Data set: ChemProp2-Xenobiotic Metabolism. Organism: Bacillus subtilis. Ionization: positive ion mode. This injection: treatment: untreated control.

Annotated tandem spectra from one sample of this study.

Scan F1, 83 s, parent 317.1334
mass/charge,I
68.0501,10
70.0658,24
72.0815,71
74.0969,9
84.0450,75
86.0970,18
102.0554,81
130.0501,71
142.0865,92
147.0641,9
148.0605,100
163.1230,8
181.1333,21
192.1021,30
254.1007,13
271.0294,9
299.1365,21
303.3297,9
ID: C13H21N2O7+; most likely C13H20N2O7 as [M+H]+. No structure assigned.
Possible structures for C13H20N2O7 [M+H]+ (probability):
CC(=O)C(=O)NC(C(=O)NC(CCC(=O)O)C(=O)O)C(C)C (in silico), p=0.12
none of these, p=0.88
Peak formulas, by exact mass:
68.0501: C4H6N+
70.0658: C4H8N+
72.0815: C4H10N+
74.0969: C4H12N+
84.0450: C4H6NO+
86.0970: C5H12N+
102.0554: C4H8NO2+
130.0501: C5H8NO3+ (loss of C8H13NO4)
142.0865: C7H12NO2+ (loss of C6H9NO5)
148.0605: C5H10NO4+ (loss of C8H11NO3)
163.1230: C10H15N2+ (loss of C3H6O7)
181.1333: C10H17N2O+ (loss of C3H4O6)
192.1021: C11H14NO2+ (loss of C2H7NO5)

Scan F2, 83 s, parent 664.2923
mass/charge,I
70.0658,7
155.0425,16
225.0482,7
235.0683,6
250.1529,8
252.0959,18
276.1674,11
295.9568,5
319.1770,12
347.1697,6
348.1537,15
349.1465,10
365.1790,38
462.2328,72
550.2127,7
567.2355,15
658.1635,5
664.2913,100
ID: C27H43N7NaO11+; most likely C27H43N7O11 as [M+Na]+. No structure assigned. This ion alone may not settle the call.
Peak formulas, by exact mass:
70.0658: C4H8N+
155.0425: C4H8N2NaO3+
225.0482: C7H10N2NaO5+
235.0683: C6H11N4O6+
250.1529: C11H21N3NaO2+
252.0959: C9H15N3NaO4+
276.1674: C10H22N5O4+
319.1770: C16H23N4O3+
348.1537: C15H23N3NaO5+
550.2127: C22H33N5NaO10+ (loss of C5H10N2O)
664.2913: C27H43N7NaO11+ (precursor)

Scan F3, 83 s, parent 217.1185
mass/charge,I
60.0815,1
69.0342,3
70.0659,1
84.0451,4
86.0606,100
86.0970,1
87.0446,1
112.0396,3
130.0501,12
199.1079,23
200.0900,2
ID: C9H17N2O4+; most likely C9H16N2O4 as [M+H]+. No structure assigned.
Peak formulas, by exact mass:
86.0606: C4H8NO+ (loss of C5H9NO3)
130.0501: C5H8NO3+ (loss of C4H9NO)
199.1079: C9H15N2O3+ (loss of H2O)

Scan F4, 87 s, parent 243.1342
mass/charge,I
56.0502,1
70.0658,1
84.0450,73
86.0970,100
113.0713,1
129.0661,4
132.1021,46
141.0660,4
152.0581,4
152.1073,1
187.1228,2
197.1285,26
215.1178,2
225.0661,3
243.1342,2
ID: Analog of Pyroglutamylvaline (CC(C)C(NC(=O)C1CCC(=O)N1)C(=O)O); mass difference +14.0157, +CH2. That gives C11H18N2O4 ([M+H]+). Likely change: one more CH2 (methylated form or homolog). The link is tentative.
Peak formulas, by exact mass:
56.0502: C3H6N+ (loss of C8H13NO4)
70.0658: C4H8N+ (loss of C7H11NO4)
84.0450: C4H6NO+ (loss of C7H13NO3)
86.0970: C5H12N+ (loss of C6H7NO4)
129.0661: C5H9N2O2+ (loss of C6H10O2)
132.1021: C6H14NO2+ (loss of C5H5NO2)
152.1073: C9H14NO+ (loss of C2H5NO3)
197.1285: C10H17N2O2+ (loss of CH2O2)
243.1342: C11H19N2O4+ (precursor)

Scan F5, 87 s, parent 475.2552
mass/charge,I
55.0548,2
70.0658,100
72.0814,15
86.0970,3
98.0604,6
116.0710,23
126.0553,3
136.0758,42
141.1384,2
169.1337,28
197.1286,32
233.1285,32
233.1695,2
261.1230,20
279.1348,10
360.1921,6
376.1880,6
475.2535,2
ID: C24H35N4O6+; most likely C24H34N4O6 as [M+H]+. No structure assigned.
Possible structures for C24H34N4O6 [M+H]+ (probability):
CC(C)C(N)C(=O)N1CCCC1C(=O)NC(Cc1ccc(O)cc1)C(=O)N1CCCC1C(=O)O (in silico), p=0.22
none of these, p=0.78
Peak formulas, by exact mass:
70.0658: C4H8N+
72.0814: C4H10N+
98.0604: C5H8NO+
116.0710: C5H10NO2+
136.0758: C8H10NO+
169.1337: C9H17N2O+
197.1286: C10H17N2O2+
233.1285: C13H17N2O2+
261.1230: C14H17N2O3+
279.1348: C14H19N2O4+ (loss of C10H16N2O2)
360.1921: C19H26N3O4+ (loss of C5H9NO2)
376.1880: C19H26N3O5+ (loss of C5H9NO)
475.2535: C24H35N4O6+ (precursor)

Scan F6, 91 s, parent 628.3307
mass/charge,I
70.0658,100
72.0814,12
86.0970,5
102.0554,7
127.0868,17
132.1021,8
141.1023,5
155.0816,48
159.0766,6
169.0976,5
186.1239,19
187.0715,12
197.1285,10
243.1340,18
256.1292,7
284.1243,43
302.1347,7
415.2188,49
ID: C27H46N7O10+; most likely C27H45N7O10 as [M+H]+. No structure assigned.
Peak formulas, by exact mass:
70.0658: C4H8N+
72.0814: C4H10N+
86.0970: C5H12N+
102.0554: C4H8NO2+
127.0868: C6H11N2O+
132.1021: C6H14NO2+
141.1023: C7H13N2O+
155.0816: C7H11N2O2+
159.0766: C6H11N2O3+
169.0976: C8H13N2O2+
186.1239: C8H16N3O2+
187.0715: C7H11N2O4+
197.1285: C10H17N2O2+
243.1340: C11H19N2O4+
256.1292: C11H18N3O4+
284.1243: C12H18N3O5+
302.1347: C12H20N3O6+
415.2188: C18H31N4O7+

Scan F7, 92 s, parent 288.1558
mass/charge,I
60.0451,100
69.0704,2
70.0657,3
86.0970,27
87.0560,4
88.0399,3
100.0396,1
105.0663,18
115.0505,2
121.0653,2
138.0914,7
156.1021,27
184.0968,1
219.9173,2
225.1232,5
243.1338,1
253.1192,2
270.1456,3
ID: Composition C12H22N3O5+; not identified further. This ion alone may not settle the call.
Peak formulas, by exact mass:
60.0451: C2H6NO+
86.0970: C5H12N+
87.0560: C3H7N2O+
105.0663: C3H9N2O2+ (loss of C9H13NO3)
138.0914: C8H12NO+ (loss of C4H10N2O4)
156.1021: C8H14NO2+ (loss of C4H8N2O3)
225.1232: C11H17N2O3+ (loss of CH5NO2)

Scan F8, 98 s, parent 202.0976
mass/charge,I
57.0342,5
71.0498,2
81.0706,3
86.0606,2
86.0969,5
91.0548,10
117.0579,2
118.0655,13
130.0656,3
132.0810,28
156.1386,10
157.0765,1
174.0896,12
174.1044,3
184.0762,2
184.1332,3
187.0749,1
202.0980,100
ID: Composition C11H12N3O+; not identified further.
Peak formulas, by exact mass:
57.0342: C3H5O+ (loss of C8H7N3)
71.0498: C4H7O+ (loss of C7H5N3)
81.0706: C6H9+ (loss of C5H3N3O)
86.0606: C4H8NO+ (loss of C7H4N2)
91.0548: C7H7+ (loss of C4H5N3O)
118.0655: C8H8N+ (loss of C3H4N2O)
130.0656: C9H8N+ (loss of C2H4N2O)
132.0810: C9H10N+ (loss of C2H2N2O)
157.0765: C10H9N2+ (loss of CH3NO)
202.0980: C11H12N3O+ (precursor)

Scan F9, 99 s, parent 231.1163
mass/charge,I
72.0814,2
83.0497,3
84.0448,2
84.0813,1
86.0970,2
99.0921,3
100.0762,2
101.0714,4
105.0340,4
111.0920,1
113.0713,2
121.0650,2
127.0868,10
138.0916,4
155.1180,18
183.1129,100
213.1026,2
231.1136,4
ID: Composition C10H19N2O2S+; not identified further. Class: Carboximidic acids and derivatives.
Peak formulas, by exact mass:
105.0340: C7H5O+ (loss of C3H14N2OS)
127.0868: C6H11N2O+ (loss of C4H8OS)
155.1180: C8H15N2O+ (loss of C2H4OS)
183.1129: C9H15N2O2+ (loss of CH4S)

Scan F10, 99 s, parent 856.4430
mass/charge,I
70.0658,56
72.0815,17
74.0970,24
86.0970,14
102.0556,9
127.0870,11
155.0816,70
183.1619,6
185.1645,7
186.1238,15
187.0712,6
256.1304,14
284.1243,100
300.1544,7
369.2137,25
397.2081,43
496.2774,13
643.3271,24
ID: C37H62N9O14+; most likely C37H61N9O14 as [M+H]+. No structure assigned. Class: Carboxylic acids and derivatives.
Peak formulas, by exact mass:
70.0658: C4H8N+
72.0815: C4H10N+
74.0970: C4H12N+
86.0970: C5H12N+
102.0556: C4H8NO2+
127.0870: C6H11N2O+
155.0816: C7H11N2O2+
185.1645: C10H21N2O+
186.1238: C8H16N3O2+
187.0712: C7H11N2O4+
284.1243: C12H18N3O5+
369.2137: C17H29N4O5+
643.3271: C23H47N8O13+

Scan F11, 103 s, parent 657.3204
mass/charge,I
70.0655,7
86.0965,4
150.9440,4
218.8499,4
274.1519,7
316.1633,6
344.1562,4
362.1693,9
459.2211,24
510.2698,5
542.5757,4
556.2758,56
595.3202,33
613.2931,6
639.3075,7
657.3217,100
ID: C30H46N6NaO9+; most likely C30H46N6O9 as [M+Na]+. No structure assigned. Class: Polypeptides.
Possible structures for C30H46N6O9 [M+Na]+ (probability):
CC(C)CC(NC(=O)C1CCCN1C(=O)C1CCC(=O)N1)C(=O)N1CCCC1C(=O)N1CCCC1C(=O)NC(C(=O)O)C(C)O (in silico), p=0.13
CCC(C)C(NC(=O)C1CCCN1C(=O)C1CCC(=O)N1)C(=O)N1CCCC1C(=O)N1CCCC1C(=O)NC(C(=O)O)C(C)O (in silico), p=0.07
none of these, p=0.80
Peak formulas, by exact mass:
70.0655: C4H8N+
86.0965: C5H12N+
274.1519: C10H20N5O4+
316.1633: C15H23N3NaO3+
362.1693: C16H25N3NaO5+
556.2758: C26H39N5NaO7+ (loss of C4H7NO2)
657.3217: C30H46N6NaO9+ (precursor)

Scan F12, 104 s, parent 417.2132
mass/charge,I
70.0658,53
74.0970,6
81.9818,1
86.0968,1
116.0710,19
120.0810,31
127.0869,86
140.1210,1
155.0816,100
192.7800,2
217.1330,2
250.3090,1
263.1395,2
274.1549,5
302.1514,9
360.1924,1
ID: C21H29N4O5+; most likely C21H28N4O5 as [M+H]+. No structure assigned.
Possible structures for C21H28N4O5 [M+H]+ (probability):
NCC(=O)N1CCCC1C(=O)NC(Cc1ccccc1)C(=O)N1CCCC1C(=O)O (in silico), p=0.21
none of these, p=0.79
Peak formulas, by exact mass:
70.0658: C4H8N+
74.0970: C4H12N+
116.0710: C5H10NO2+
120.0810: C8H10N+
127.0869: C6H11N2O+
155.0816: C7H11N2O2+
274.1549: C15H20N3O2+ (loss of C6H9NO3)

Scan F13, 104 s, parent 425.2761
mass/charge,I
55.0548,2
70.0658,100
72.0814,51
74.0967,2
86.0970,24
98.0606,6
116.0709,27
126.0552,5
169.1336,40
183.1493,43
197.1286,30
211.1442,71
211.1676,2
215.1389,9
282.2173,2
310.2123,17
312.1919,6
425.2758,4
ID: C21H37N4O5+; most likely C21H36N4O5 as [M+H]+. No structure assigned.
Possible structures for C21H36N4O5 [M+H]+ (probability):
CC(C)CC(N)C(=O)N1CCCC1C(=O)NC(C(=O)N1CCCC1C(=O)O)C(C)C (in silico), p=0.11
CCC(C)C(N)C(=O)N1CCCC1C(=O)NC(C(=O)N1CCCC1C(=O)O)C(C)C (in silico), p=0.03
none of these, p=0.86
Peak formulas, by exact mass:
70.0658: C4H8N+
72.0814: C4H10N+
86.0970: C5H12N+
98.0606: C5H8NO+
116.0709: C5H10NO2+
126.0552: C6H8NO2+
169.1336: C9H17N2O+
183.1493: C10H19N2O+
197.1286: C10H17N2O2+
211.1442: C11H19N2O2+
215.1389: C10H19N2O3+
310.2123: C16H28N3O3+ (loss of C5H9NO2)
312.1919: C15H26N3O4+ (loss of C6H11NO)
425.2758: C21H37N4O5+ (precursor)

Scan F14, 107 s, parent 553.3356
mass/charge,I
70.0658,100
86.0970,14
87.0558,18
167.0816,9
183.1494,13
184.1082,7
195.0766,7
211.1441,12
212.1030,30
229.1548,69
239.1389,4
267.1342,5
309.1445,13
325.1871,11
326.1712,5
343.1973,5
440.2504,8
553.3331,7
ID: C26H45N6O7+; most likely C26H44N6O7 as [M+H]+. No structure assigned.
Peak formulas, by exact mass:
70.0658: C4H8N+
86.0970: C5H12N+
87.0558: C3H7N2O+
167.0816: C8H11N2O2+
183.1494: C10H19N2O+
184.1082: C8H14N3O2+
195.0766: C9H11N2O3+
211.1441: C11H19N2O2+
212.1030: C9H14N3O3+
229.1548: C11H21N2O3+
239.1389: C12H19N2O3+
267.1342: C13H19N2O4+
309.1445: C15H21N2O5+
325.1871: C15H25N4O4+
326.1712: C15H24N3O5+
343.1973: C15H27N4O5+
440.2504: C20H34N5O6+ (loss of C6H11NO)
553.3331: C26H45N6O7+ (precursor)

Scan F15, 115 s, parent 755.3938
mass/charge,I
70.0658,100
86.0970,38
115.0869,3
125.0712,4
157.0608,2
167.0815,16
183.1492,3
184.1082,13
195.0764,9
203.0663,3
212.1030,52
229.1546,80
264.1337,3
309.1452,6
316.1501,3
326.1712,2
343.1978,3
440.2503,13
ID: C33H55N8O12+; most likely C33H54N8O12 as [M+H]+. No structure assigned.
Possible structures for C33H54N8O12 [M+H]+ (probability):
CCC(C)C(NC(=O)C1CCCN1C(=O)C(CC(N)=O)NC(=O)C1CCCN1C(=O)C(NC(=O)C(CC(=O)O)NC(=O)C(N)CO)C(C)CC)C(=O)O (in silico), p=0.10
none of these, p=0.90
Peak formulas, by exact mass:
70.0658: C4H8N+
86.0970: C5H12N+
167.0815: C8H11N2O2+
184.1082: C8H14N3O2+
195.0764: C9H11N2O3+
212.1030: C9H14N3O3+
229.1546: C11H21N2O3+
309.1452: C15H21N2O5+

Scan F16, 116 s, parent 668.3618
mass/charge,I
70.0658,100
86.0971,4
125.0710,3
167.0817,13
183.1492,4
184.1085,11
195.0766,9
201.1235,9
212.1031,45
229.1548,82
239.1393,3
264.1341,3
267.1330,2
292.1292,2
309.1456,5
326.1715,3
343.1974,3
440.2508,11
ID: C30H50N7O10+; most likely C30H49N7O10 as [M+H]+. No structure assigned.
Peak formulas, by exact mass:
70.0658: C4H8N+
86.0971: C5H12N+
167.0817: C8H11N2O2+
184.1085: C8H14N3O2+
195.0766: C9H11N2O3+
201.1235: C9H17N2O3+
212.1031: C9H14N3O3+
229.1548: C11H21N2O3+

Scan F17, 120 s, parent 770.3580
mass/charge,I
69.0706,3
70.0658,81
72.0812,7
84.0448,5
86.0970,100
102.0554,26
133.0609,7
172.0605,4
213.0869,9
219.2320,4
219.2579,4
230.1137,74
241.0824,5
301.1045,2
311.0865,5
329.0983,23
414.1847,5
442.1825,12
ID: C33H52N7O14+; most likely C33H51N7O14 as [M+H]+. No structure assigned.
Peak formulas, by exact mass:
70.0658: C4H8N+
72.0812: C4H10N+
84.0448: C4H6NO+
86.0970: C5H12N+
102.0554: C4H8NO2+
133.0609: C4H9N2O3+
213.0869: C9H13N2O4+
230.1137: C9H16N3O4+
241.0824: C10H13N2O5+
329.0983: C13H17N2O8+
442.1825: C19H28N3O9+

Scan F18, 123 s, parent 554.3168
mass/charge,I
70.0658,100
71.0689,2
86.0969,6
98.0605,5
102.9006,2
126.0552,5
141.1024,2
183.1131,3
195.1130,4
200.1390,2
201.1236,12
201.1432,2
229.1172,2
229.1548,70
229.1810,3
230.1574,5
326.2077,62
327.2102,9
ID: C26H44N5O8+; most likely C26H43N5O8 as [M+H]+. No structure assigned. Class: Polypeptides.
Possible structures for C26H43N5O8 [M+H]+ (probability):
CCC(C)C(NC(=O)C1CCCN1C(=O)C1CCCN1C(=O)C(NC(=O)C(N)CC(=O)O)C(C)CC)C(=O)O (in silico), p=0.11
none of these, p=0.89
Peak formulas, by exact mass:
70.0658: C4H8N+
86.0969: C5H12N+
98.0605: C5H8NO+
126.0552: C6H8NO2+
201.1236: C9H17N2O3+
229.1548: C11H21N2O3+
326.2077: C16H28N3O4+

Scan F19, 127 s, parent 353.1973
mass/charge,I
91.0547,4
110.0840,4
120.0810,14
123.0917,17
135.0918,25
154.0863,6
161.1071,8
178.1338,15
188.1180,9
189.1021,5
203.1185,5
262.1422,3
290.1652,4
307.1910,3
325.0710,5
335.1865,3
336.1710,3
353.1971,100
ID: C20H25N4O2+; most likely C20H24N4O2 as [M+H]+. No structure assigned.
Peak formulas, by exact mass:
91.0547: C7H7+
120.0810: C8H10N+
123.0917: C7H11N2+
135.0918: C8H11N2+
154.0863: C8H12NO2+ (loss of C12H13N3)
161.1071: C10H13N2+ (loss of C10H12N2O2)
178.1338: C10H16N3+ (loss of C10H9NO2)
188.1180: C11H14N3+ (loss of C9H11NO2)
189.1021: C11H13N2O+ (loss of C9H12N2O)
203.1185: C12H15N2O+ (loss of C8H10N2O)
262.1422: C13H18N4O2+•
290.1652: C19H20N3+ (loss of CH5NO2)
335.1865: C20H23N4O+ (loss of H2O)
336.1710: C20H22N3O2+ (loss of NH3)
353.1971: C20H25N4O2+ (precursor)

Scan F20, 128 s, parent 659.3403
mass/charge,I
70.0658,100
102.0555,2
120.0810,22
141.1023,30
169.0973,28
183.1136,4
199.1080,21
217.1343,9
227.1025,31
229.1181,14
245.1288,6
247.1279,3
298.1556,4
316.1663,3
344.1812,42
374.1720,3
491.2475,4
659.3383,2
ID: C32H47N6O9+; most likely C32H46N6O9 as [M+H]+. No structure assigned.
Possible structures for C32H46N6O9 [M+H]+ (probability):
CC(N)C(=O)N1CCCC1C(=O)NC(Cc1ccccc1)C(=O)N1CCCC1C(=O)NC(CCC(=O)O)C(=O)NC(C(=O)O)C(C)C (in silico), p=0.24
none of these, p=0.76
Peak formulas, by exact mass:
70.0658: C4H8N+
120.0810: C8H10N+
141.1023: C7H13N2O+
169.0973: C8H13N2O2+
183.1136: C9H15N2O2+
199.1080: C9H15N2O3+
217.1343: C13H17N2O+
227.1025: C10H15N2O4+
229.1181: C10H17N2O4+
245.1288: C14H17N2O2+
491.2475: C19H35N6O9+ (loss of C13H12)
659.3383: C32H47N6O9+ (precursor)

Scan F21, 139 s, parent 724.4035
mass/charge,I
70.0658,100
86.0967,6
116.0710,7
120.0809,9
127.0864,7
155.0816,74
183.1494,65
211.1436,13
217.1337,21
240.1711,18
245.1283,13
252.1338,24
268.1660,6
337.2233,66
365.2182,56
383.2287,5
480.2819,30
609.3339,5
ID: C37H54N7O8+; most likely C37H53N7O8 as [M+H]+. No structure assigned.
Possible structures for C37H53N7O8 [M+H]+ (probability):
CCC(C)C(NC(=O)C1CCCN1C(=O)CNC(=O)C1CCCN1C(=O)C(Cc1ccccc1)NC(=O)C1CCCN1)C(=O)N1CCCC1C(=O)O (in silico), p=0.09
CC(C)CC(NC(=O)C1CCCN1C(=O)CNC(=O)C1CCCN1C(=O)C(Cc1ccccc1)NC(=O)C1CCCN1)C(=O)N1CCCC1C(=O)O (in silico), p=0.03
none of these, p=0.88
Peak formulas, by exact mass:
70.0658: C4H8N+
86.0967: C5H12N+
116.0710: C5H10NO2+
120.0809: C8H10N+
127.0864: C6H11N2O+
155.0816: C7H11N2O2+
183.1494: C10H19N2O+
211.1436: C11H19N2O2+
217.1337: C13H17N2O+
240.1711: C12H22N3O2+
245.1283: C14H17N2O2+
268.1660: C13H22N3O3+
383.2287: C18H31N4O5+
480.2819: C23H38N5O6+

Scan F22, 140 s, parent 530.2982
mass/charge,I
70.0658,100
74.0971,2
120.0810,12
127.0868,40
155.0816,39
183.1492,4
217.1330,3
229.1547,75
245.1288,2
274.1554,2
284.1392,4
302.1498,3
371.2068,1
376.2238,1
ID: C27H40N5O6+; most likely C27H39N5O6 as [M+H]+. No structure assigned. Class: Polypeptides.
Possible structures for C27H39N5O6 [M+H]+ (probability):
CCC(C)C(NC(=O)C1CCCN1C(=O)C(Cc1ccccc1)NC(=O)C1CCCN1C(=O)CN)C(=O)O, p=0.49
CC(C)CC(NC(=O)C1CCCN1C(=O)C(Cc1ccccc1)NC(=O)C1CCCN1C(=O)CN)C(=O)O, p=0.21
none of these, p=0.30
Peak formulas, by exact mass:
70.0658: C4H8N+
120.0810: C8H10N+
127.0868: C6H11N2O+
155.0816: C7H11N2O2+
229.1547: C11H21N2O3+
284.1392: C16H18N3O2+

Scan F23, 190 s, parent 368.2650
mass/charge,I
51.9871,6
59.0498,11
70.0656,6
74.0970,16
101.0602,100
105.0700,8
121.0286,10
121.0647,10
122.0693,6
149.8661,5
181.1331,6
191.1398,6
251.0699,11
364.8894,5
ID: C17H38NO7+; most likely C17H34O7 as [M+NH4]+. No structure assigned.
Peak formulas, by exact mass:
59.0498: C3H7O+
101.0602: C5H9O2+
105.0700: C8H9+
121.0286: C7H5O2+
121.0647: C8H9O+

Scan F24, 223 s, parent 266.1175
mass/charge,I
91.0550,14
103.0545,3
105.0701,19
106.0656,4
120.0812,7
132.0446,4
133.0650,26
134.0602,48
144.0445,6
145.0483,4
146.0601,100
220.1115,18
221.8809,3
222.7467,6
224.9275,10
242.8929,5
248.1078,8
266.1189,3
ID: Composition C17H16NO2+; not identified further.
Peak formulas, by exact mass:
91.0550: C7H7+ (loss of C10H9NO2)
105.0701: C8H9+ (loss of C9H7NO2)
120.0812: C8H10N+ (loss of C9H6O2)
132.0446: C8H6NO+ (loss of C9H10O)
133.0650: C9H9O+ (loss of C8H7NO)
134.0602: C8H8NO+ (loss of C9H8O)
144.0445: C9H6NO+ (loss of C8H10O)
146.0601: C9H8NO+ (loss of C8H8O)
248.1078: C17H14NO+ (loss of H2O)
266.1189: C17H16NO2+ (precursor)

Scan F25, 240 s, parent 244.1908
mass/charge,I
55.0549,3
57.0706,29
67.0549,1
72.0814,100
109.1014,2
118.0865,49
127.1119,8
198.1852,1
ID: C13H26NO3+; most likely C13H25NO3 as [M+H]+. No structure assigned.
Possible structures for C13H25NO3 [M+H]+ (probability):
2-(octanoylamino)pentanoic acid, CCCCCCCC(=O)NC(CCC)C(=O)O, p=0.43
Val-C8:0, CCCCCCCC(=O)NC(C(=O)O)C(C)C, p=0.11
none of these, p=0.46
Peak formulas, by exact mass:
57.0706: C4H9+ (loss of C9H17NO3)
72.0814: C4H10N+ (loss of C9H16O3)
118.0865: C5H12NO2+ (loss of C8H14O)
127.1119: C8H15O+ (loss of C5H11NO2)

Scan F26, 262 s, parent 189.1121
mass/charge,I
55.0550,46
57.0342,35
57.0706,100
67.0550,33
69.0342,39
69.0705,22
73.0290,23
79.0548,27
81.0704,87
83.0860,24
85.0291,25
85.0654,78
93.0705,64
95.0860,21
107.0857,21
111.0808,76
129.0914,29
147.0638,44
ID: Composition C9H17O4+; not identified further.
Peak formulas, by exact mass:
55.0550: C4H7+ (loss of C5H10O4)
57.0342: C3H5O+ (loss of C6H12O3)
57.0706: C4H9+ (loss of C5H8O4)
67.0550: C5H7+ (loss of C4H10O4)
69.0342: C4H5O+ (loss of C5H12O3)
69.0705: C5H9+ (loss of C4H8O4)
73.0290: C3H5O2+ (loss of C6H12O2)
79.0548: C6H7+ (loss of C3H10O4)
81.0704: C6H9+ (loss of C3H8O4)
83.0860: C6H11+ (loss of C3H6O4)
85.0291: C4H5O2+ (loss of C5H12O2)
85.0654: C5H9O+ (loss of C4H8O3)
93.0705: C7H9+ (loss of C2H8O4)
95.0860: C7H11+ (loss of C2H6O4)
107.0857: C8H11+ (loss of CH6O4)
111.0808: C7H11O+ (loss of C2H6O3)
129.0914: C7H13O2+ (loss of C2H4O2)

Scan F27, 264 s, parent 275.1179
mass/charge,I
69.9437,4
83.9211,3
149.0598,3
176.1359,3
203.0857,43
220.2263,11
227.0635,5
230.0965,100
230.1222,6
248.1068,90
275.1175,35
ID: Formula only (level 4): C18H14N2O, [M+H]+.
Peak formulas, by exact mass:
203.0857: C16H11+ (loss of C2H4N2O)
230.0965: C17H12N+ (loss of CH3NO)
248.1068: C17H14NO+ (loss of HCN)
275.1175: C18H15N2O+ (precursor)

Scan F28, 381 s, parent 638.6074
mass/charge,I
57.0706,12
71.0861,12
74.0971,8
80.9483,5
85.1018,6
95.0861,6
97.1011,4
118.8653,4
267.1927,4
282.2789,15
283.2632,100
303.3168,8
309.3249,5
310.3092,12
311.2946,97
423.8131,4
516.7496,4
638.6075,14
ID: Composition C40H80NO4+; not identified further.
Peak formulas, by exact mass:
57.0706: C4H9+
71.0861: C5H11+
85.1018: C6H13+
95.0861: C7H11+
97.1011: C7H13+
282.2789: C18H36NO+
283.2632: C18H35O2+
311.2946: C20H39O2+
638.6075: C40H80NO4+ (precursor)

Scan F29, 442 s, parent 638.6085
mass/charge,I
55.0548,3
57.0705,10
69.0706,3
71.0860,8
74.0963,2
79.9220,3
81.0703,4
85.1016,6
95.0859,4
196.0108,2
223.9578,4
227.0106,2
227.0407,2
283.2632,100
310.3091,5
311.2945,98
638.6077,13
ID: Composition C40H80NO4+; not identified further.
Peak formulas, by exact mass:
57.0705: C4H9+
71.0860: C5H11+
85.1016: C6H13+
95.0859: C7H11+
283.2632: C18H35O2+
311.2945: C20H39O2+
638.6077: C40H80NO4+ (precursor)

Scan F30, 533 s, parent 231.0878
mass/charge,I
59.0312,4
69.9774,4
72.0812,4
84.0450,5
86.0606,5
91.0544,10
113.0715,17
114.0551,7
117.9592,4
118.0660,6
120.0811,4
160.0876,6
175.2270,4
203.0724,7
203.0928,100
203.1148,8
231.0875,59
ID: Composition C11H11N4O2+; not identified further.
Peak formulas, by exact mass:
84.0450: C4H6NO+ (loss of C7H5N3O)
91.0544: C7H7+ (loss of C4H4N4O2)
114.0551: C5H8NO2+ (loss of C6H3N3)
118.0660: C8H8N+ (loss of C3H3N3O2)
160.0876: C9H10N3+ (loss of C2HNO2)
203.0928: C10H11N4O+ (loss of CO)
231.0875: C11H11N4O2+ (precursor)
